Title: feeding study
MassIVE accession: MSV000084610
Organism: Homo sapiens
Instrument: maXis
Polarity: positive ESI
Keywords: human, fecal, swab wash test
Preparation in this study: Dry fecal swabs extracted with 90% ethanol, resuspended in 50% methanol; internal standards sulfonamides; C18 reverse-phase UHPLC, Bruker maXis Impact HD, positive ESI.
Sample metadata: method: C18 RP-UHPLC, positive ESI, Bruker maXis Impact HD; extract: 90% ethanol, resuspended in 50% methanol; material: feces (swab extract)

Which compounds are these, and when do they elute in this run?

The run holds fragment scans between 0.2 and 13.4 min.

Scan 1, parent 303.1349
LOW [below 10%]: 83.0489 [C5H7O+] 86.0973 [C5H12N+] 107.0478 121.0693 128.0523 131.0848 [C10H11+] 142.0656 [C10H8N+] 143.0911 146.0715 157.0159 158.1549 160.0745 169.0958 171.0332 195.0677 202.0891 207.0503 207.0942 217.0418 225.1012 [C14H13N2O+] 226.1494 242.1029 242.1258 263.9071 286.1297
MID [10-50%]: 195.0926 [C13H11N2+] 196.0948 224.0945 239.1189 [C15H15N2O+] 241.0997 [C14H13N2O2+] 267.1149 [C16H15N2O2+] 303.1330 [C16H19N2O4+ precursor]
HIGH [above 50% of base peak]: 285.1228 [C16H17N2O3+]
Scan 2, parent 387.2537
MID [10-50%]: 95.0862 [C7H11+] 105.0696 [C8H9+] 107.0849 [C8H11+] 121.0645 [C8H9O+] 121.1011 [C9H13+] 123.0816 [C8H11O+] 133.1017 [C10H13+] 147.1165 [C11H15+] 149.0963 [C10H13O+] 157.1005 [C12H13+] 159.1165 [C12H15+] 161.0964 [C11H13O+] 161.1336 [C12H17+] 163.1128 [C11H15O+] 171.1185 [C13H15+] 175.1114 [C12H15O+] 177.1263 [C12H17O+] 185.1318 [C14H17+] 197.1330 [C15H17+] 199.1476 [C15H19+] 209.1341 [C16H17+] 211.1481 [C16H19+] 213.1633 [C16H21+] 225.1661 [C17H21+] 227.1432 [C16H19O+] 229.1104 255.1744 [C18H23O+] 293.1875 305.2264 [C23H29+] 333.2205 [C24H29O+] 369.2424 [C24H33O3+]
HIGH [above 50% of base peak]: 97.0655 [C6H9O+] 109.0655 [C7H9O+] 145.1016 [C11H13+] 323.2370 [C23H31O+] 351.2310 [C24H31O2+]
Scan 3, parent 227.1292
LOW [below 10%]: 67.0557 81.0350 81.0713 [C6H9+] 94.0748 95.0505 97.0668 109.0660 [C7H9O+] 117.0698 [C9H9+] 120.0900 122.1047 128.0645 129.0708 133.1010 [C10H13+] 135.0833 136.1169 137.0989 146.1065 150.0999 161.0981 164.1102 167.1100 189.0435 191.1057 [C12H15O2+]
MID [10-50%]: 79.0560 91.0554 [C7H7+] 93.0711 [C7H9+] 105.0711 [C8H9+] 107.0855 [C8H11+] 119.0870 [C9H11+] 123.0809 [C8H11O+] 131.0863 [C10H11+] 135.1168 [C10H15+] 145.1026 [C11H13+] 149.0982 163.1131 [C11H15O+]
HIGH [above 50% of base peak]: 121.1020 [C9H13+]
Scan 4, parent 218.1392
LOW [below 10%]: 67.0524 79.0564 91.0543 [C7H7+] 97.0631 107.0865 [C8H11+] 119.0837 123.0817 [C8H11O+] 126.1269 [C8H16N+] 136.1100 138.0251 147.0827 156.1018 [C8H14NO2+] 172.0738 173.0540
MID [10-50%]: 95.0845 [C7H11+] 109.1002 [C8H13+] 137.0981 172.1335 [C9H18NO2+]
HIGH [above 50% of base peak]: 154.1225 [C9H16NO+]
Scan 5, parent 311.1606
LOW [below 10%]: 82.0658 83.0498 [C5H7O+] 94.0299 98.9769 101.0608 [C5H9O2+] 110.0469 111.0555 [C5H7N2O+] 113.0415 132.0470 137.0671 148.0379 149.0704 [C8H9N2O+] 164.1058 165.1036 175.0866 [C10H11N2O+] 178.0893 179.0702 194.0998 208.0991 209.1032 209.1293 [C11H17N2O2+] 212.1106 213.1043 [C13H13N2O+] 235.1091 [C12H15N2O3+] 236.0922 [C12H14NO4+] 251.1233 253.1108 275.1412 [C15H19N2O3+] 294.1530 309.1334 309.1740
MID [10-50%]: 112.0391 [C5H6NO2+] 193.0978 [C10H13N2O2+] 211.1086 [C10H15N2O3+] 293.1492 [C15H21N2O4+]
HIGH [above 50% of base peak]: 311.1601 [C15H23N2O5+ precursor]
Scan 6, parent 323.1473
LOW [below 10%]: 84.0798 135.0656 [C5H11O4+] 185.0850 192.1066 207.1137 265.1059 303.1439 323.1485 [C15H24NaO6+ precursor]
MID [10-50%]: 204.0980 221.1037 [C9H17O6+] 321.1570
HIGH [above 50% of base peak]: 203.0932 [C9H15O5+]
Scan 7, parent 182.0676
LOW [below 10%]: 91.0548 92.0502 94.0667 97.9680 111.0543 112.0518 [C4H6N3O+] 123.0802 136.0748 138.0529 143.0330 150.0542 154.0703 166.0482 168.0482 180.1017
MID [10-50%]: 95.0603 [C5H7N2+] 137.0458 [C5H5N4O+] 140.0455 [C5H6N3O2+] 148.0387 165.0415 [C6H5N4O2+] 182.0681 [C6H8N5O2+ precursor]
HIGH [above 50% of base peak]: 167.0440
Scan 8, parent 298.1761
LOW [below 10%]: 89.0585 114.0683 123.0808 [C8H11O+] 126.0725 139.0885 148.0756 [C9H10NO+] 149.0795 152.0437 153.1064 159.1145 [C7H15N2O2+] 160.0374 162.0899 178.0379 190.0840 [C6H12N3O4+] 204.0658 214.1168 221.0918 [C11H13N2O3+] 226.0453 236.0898 246.0741 296.1620
MID [10-50%]: 81.0453 [C4H5N2+] 95.0606 [C5H7N2+] 107.0603 [C6H7N2+] 142.0974 [C6H12N3O+] 160.0759 [C10H10NO+] 166.0854 [C9H12NO2+] 178.0866 [C10H12NO2+] 194.0803 [C10H12NO3+] 222.0761 262.1540 [C14H20N3O2+] 281.1678 298.1736 [C14H24N3O4+ precursor]
HIGH [above 50% of base peak]: 124.0875 [C6H10N3+] 125.0712 [C6H9N2O+] 280.1658 [C14H22N3O3+]
Scan 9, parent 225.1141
LOW [below 10%]: 79.0553 [C6H7+] 82.0662 93.0703 [C7H9+] 97.0656 [C6H9O+] 100.9922 107.0858 [C8H11+] 109.0643 [C7H9O+] 119.0016 121.1013 [C9H13+] 123.0811 [C8H11O+] 128.0634 129.0699 [C10H9+] 139.0522 143.0868 [C11H11+] 145.0182 145.1024 [C11H13+] 147.0821 [C10H11O+] 161.0654 179.1063 [C11H15O2+] 183.0801 190.0898
MID [10-50%]: 91.0550 [C7H7+] 105.0714 [C8H9+] 117.0711 [C9H9+] 120.0832 126.0442 131.0867 [C10H11+] 133.1022 [C10H13+] 137.0973 [C9H13O+] 161.0979 163.0298 164.1070 165.0914 [C10H13O2+] 189.0434 207.0560
HIGH [above 50% of base peak]: 119.0864 [C9H11+]
Scan 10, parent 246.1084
LOW [below 10%]: 87.0561 [C3H7N2O+] 95.0589 96.0445 [C5H6NO+] 101.0603 [C5H9O2+] 107.0612 [C6H7N2+] 108.0683 114.0642 115.0489 121.0765 [C7H9N2+] 126.0662 [C5H8N3O+] 130.0494 [C5H8NO3+] 130.0860 133.0784 136.0756 138.0681 139.0874 [C7H11N2O+] 141.0872 164.0782 172.0735 182.1178 187.0887 198.0872 [C8H12N3O3+] 210.0884 [C9H12N3O3+]
MID [10-50%]: 84.0813 [C5H10N+] 90.0563 [C3H8NO2+] 127.0739 137.0710 [C7H9N2O+] 152.0808 [C7H10N3O+] 155.0812 [C7H11N2O2+] 184.0711 [C7H10N3O3+] 185.0804 228.0952
HIGH [above 50% of base peak]: 132.0766 [C4H10N3O2+] 140.0820 [C6H10N3O+] 186.0875 [C7H12N3O3+] 246.1088 [C9H16N3O5+ precursor]
Scan 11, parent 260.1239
LOW [below 10%]: 84.0810 [C5H10N+] 98.0606 [C5H8NO+] 101.0601 [C5H9O2+] 104.0701 110.0692 113.0687 114.0628 118.0862 126.0641 126.0914 [C7H12NO+] 129.0667 [C5H9N2O2+] 137.0707 [C7H9N2O+] 143.0578 147.0951 154.0909 165.0655 [C8H9N2O2+] 166.0925 180.0768 [C8H10N3O2+] 184.1027 198.1134 199.0951 212.1040 [C9H14N3O3+] 214.1171 226.1052
MID [10-50%]: 86.0603 [C4H8NO+] 87.0442 [C4H7O2+] 111.0558 [C5H7N2O+] 128.0810 [C5H10N3O+] 144.0662 [C6H10NO3+] 182.0905 194.0930 [C9H12N3O2+] 200.1028 [C8H14N3O3+] 242.1134 [C10H16N3O4+] 244.1176
HIGH [above 50% of base peak]: 146.0924 [C5H12N3O2+] 260.1237 [C10H18N3O5+ precursor]
Scan 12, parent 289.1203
LOW [below 10%]: 118.0637 129.1023 143.0865 144.0807 [C10H10N+] 146.0593 [C9H8NO+] 155.0732 167.0709 [C9H11O3+] 169.0845 186.0907 [C12H12NO+] 188.0703 208.0771 [C14H10NO+] 212.0733 217.1026 236.0689 272.0927 [C15H14NO4+]
MID [10-50%]: 156.0826 168.0815 [C12H10N+] 171.0990 180.0811 [C13H10N+] 182.0942 198.0910 [C13H12NO+] 210.0910 [C14H12NO+] 216.1023 [C13H14NO2+] 226.0871 [C14H12NO2+]
HIGH [above 50% of base peak]: 170.0963 [C12H12N+]
Scan 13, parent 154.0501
LOW [below 10%]: 78.0376 95.0874 109.0676 126.0546 [C6H8NO2+] 127.0580 139.0275
MID [10-50%]: 108.0455 [C6H6NO+] 110.0596 [C6H8NO+]
HIGH [above 50% of base peak]: 154.0496 [C7H8NO3+ precursor]
Scan 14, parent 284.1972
LOW [below 10%]: 67.0561 80.0508 [C5H6N+] 97.0663 107.0900 109.1012 [C8H13+] 110.0717 [C5H8N3+] 120.0794 122.0636 126.0712 143.1022 149.1004 151.0814 159.1180 [C12H15+] 164.0730 168.0708 174.0905 [C11H12NO+] 175.0809 178.0991 184.0422 192.1012 [C11H14NO2+] 203.0825 211.0855 265.0984 282.1627
MID [10-50%]: 95.0611 [C5H7N2+] 123.0804 [C8H11O+] 248.1749 [C14H22N3O+] 249.1777 267.1881 284.1942 [C14H26N3O3+ precursor]
HIGH [above 50% of base peak]: 81.0455 [C4H5N2+] 107.0611 [C6H7N2+] 124.0870 [C6H10N3+] 125.0710 [C6H9N2O+] 142.0973 [C6H12N3O+] 266.1856 [C14H24N3O2+]
Scan 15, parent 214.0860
LOW [below 10%]: 84.9597 91.0538 [C7H7+] 123.0838 130.0627 141.0704 [C11H9+] 172.0816 176.9822
MID [10-50%]: 144.0817 [C10H10N+] 154.0646 [C11H8N+] 167.0742 169.0818
HIGH [above 50% of base peak]: 168.0799 [C12H10N+]
Scan 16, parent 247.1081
LOW [below 10%]: 84.0830 100.9920 107.0474 109.0652 [C7H9O+] 110.0648 118.0651 [C8H8N+] 124.0874 128.0619 131.0702 142.0681 143.0716 [C7H11O3+] 155.0744 158.0603 [C10H8NO+] 158.0943 160.0744 167.0701 170.0603 [C11H8NO+] 174.0891 175.0370 175.0991 183.0697 184.0509 184.0771 [C12H10NO+] 188.0686
MID [10-50%]: 120.0793 129.0700 [C10H9+] 130.0665 [C9H8N+] 132.0798 [C9H10N+] 144.0805 [C10H10N+] 146.0605 [C9H8NO+] 157.0863
HIGH [above 50% of base peak]: 156.0801 [C11H10N+]

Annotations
1 (303.1349): C16H19N2O4+; most likely C16H18N2O4 as [M+H]+. No structure assigned. Likely class: Harmala alkaloids. Observed at 2.88 min.
Chance of each structure for C16H18N2O4 [M+H]+: Aspergillspin B, OCC(O)C(O)CC(O)c1nccc2c1[nH]c1ccccc12, p=51%; OCC1C(O)C(O)C(O)c2nc(C=Cc3ccccc3)cn21, p=7%; CC(O)C(O)C=C1NC(C(=O)O)Cc2c1[nH]c1ccccc21 (in silico), p=3%; other, p=39%
2 (387.2537): C24H35O4+; most likely C24H34O4 as [M+H]+. No structure assigned. Likely class: Steroids and steroid derivatives. Observed at 5.80 min.
Chance of each structure for C24H34O4 [M+H]+: 3,12-Dioxochol-4-en-24-oic Acid, CC(CCC(=O)O)C1CCC2C3CCC4=CC(=O)CCC4(C)C3CC(=O)C12C, p=39%; other, p=61%
3 (227.1292): C12H19O4+; most likely C12H18O4 as [M+H]+. No structure assigned. Observed at 3.45 min.
Chance of each structure for C12H18O4 [M+H]+: 12-hydroxyjasmonic acid, O=C(O)CC1CCC(=O)C1CC=CCCO, p=16%; 5-[4-(5-oxooxolan-2-yl)butyl]oxolan-2-one, O=C1CCC(CCCCC2CCC(=O)O2)O1, p=10%; 3-(2-oxo-1-oxaspiro[4.5]decan-4-yl)propanoic acid, O=C(O)CCC1CC(=O)OC12CCCCC2, p=3%; other, p=71%
4 (218.1392): Ion formula C10H20NO4+; adduct and structure open. Likely class: Carboxylic acids and derivatives. Observed at 1.22 min.
5 (311.1606): Ion formula probably C15H23N2O5+. Observed at 3.07 min.
6 (323.1473): Ion formula C15H24NaO6+; adduct and structure open. This ion alone may not settle the call. Observed at 2.95 min.
7 (182.0676): C6H8N5O2+; most likely C6H7N5O2 as [M+H]+. No structure assigned. Observed at 0.41 min.
Chance of each structure for C6H7N5O2 [M+H]+: 2-amino-8-methoxy-1,7-dihydropurin-6-one, COc1nc2nc(N)[nH]c(=O)c2[nH]1, p=7%; 2-imino-7-methyl-3H-purine-6,8-diol, Cn1c(=O)[nH]c2[nH]c(N)nc(=O)c21, p=3%; other, p=90%
8 (298.1761): C14H24N3O4+; most likely C14H23N3O4 as [M+H]+. No structure assigned. Observed at 0.84 min.
Chance of each structure for C14H23N3O4 [M+H]+: O=C(O)CCCCCCC(=O)NC(CO)Cc1cnc[nH]1 (in silico), p=12%; other, p=88%
9 (225.1141): Ion formula C12H17O4+; adduct and structure open. Observed at 3.49 min.
10 (246.1084): Ion formula C9H16N3O5+; adduct and structure open. Observed at 0.28 min.
11 (260.1239): Ion formula C10H18N3O5+; adduct and structure open. Observed at 0.31 min.
12 (289.1203): C15H17N2O4+; most likely C15H16N2O4 as [M+H]+. No structure assigned. Observed at 2.71 min.
Chance of each structure for C15H16N2O4 [M+H]+: O=C(O)CCC1NC(C(=O)O)Cc2c1[nH]c1ccccc21, p=49%; O=C(O)CCC1(C(=O)O)NCCc2c1[nH]c1ccccc21, p=9%; other, p=42%
13 (154.0501): C7H8NO3+; most likely C7H7NO3 as [M+H]+. No structure assigned. Observed at 0.58 min.
Chance of each structure for C7H7NO3 [M+H]+: 5-Aminosalicylic acid, Nc1ccc(O)c(C(=O)O)c1, p=27%; other, p=73%
14 (284.1972): C14H26N3O3+; most likely C14H25N3O3 as [M+H]+. No structure assigned. Observed at 0.90 min.
Chance of each structure for C14H25N3O3 [M+H]+: CCCCCC(O)CC(=O)NC(CO)Cc1cnc[nH]1 (in silico), p=7%; CCC(O)CCCCC(=O)NC(CO)Cc1cnc[nH]1 (in silico), p=3%; O=C(CCCCCCCO)NC(CO)Cc1cnc[nH]1 (in silico), p=3%; other, p=87%
15 (214.0860): C13H12NO2+; most likely C13H11NO2 as [M+H]+. No structure assigned. Observed at 1.88 min.
Chance of each structure for C13H11NO2 [M+H]+: 5-(1H-indol-3-yl)penta-2,4-dienoic acid, O=C(O)C=CC=Cc1c[nH]c2ccccc12, p=7%; 2-(3H-pyrrolo[1,2-a]indol-3-yl)acetic acid, O=C(O)CC1C=Cn2c1cc1ccccc12, p=5%; other, p=88%
16 (247.1081): C13H15N2O3+; most likely C13H14N2O3 as [M+H]+. No structure assigned. Observed at 1.46 min.
Chance of each structure for C13H14N2O3 [M+H]+: O=C(O)C1Cc2c([nH]c3ccccc23)C(CO)N1, p=38%; 3-(2-acetyl-1H-indol-3-yl)-2-aminopropanoic acid, CC(=O)c1[nH]c2ccccc2c1CC(N)C(=O)O, p=4%; 3-(3-acetylindol-3-yl)-2-aminopropanoic acid, CC(=O)C1(CC(N)C(=O)O)C=Nc2ccccc21, p=3%; other, p=55%
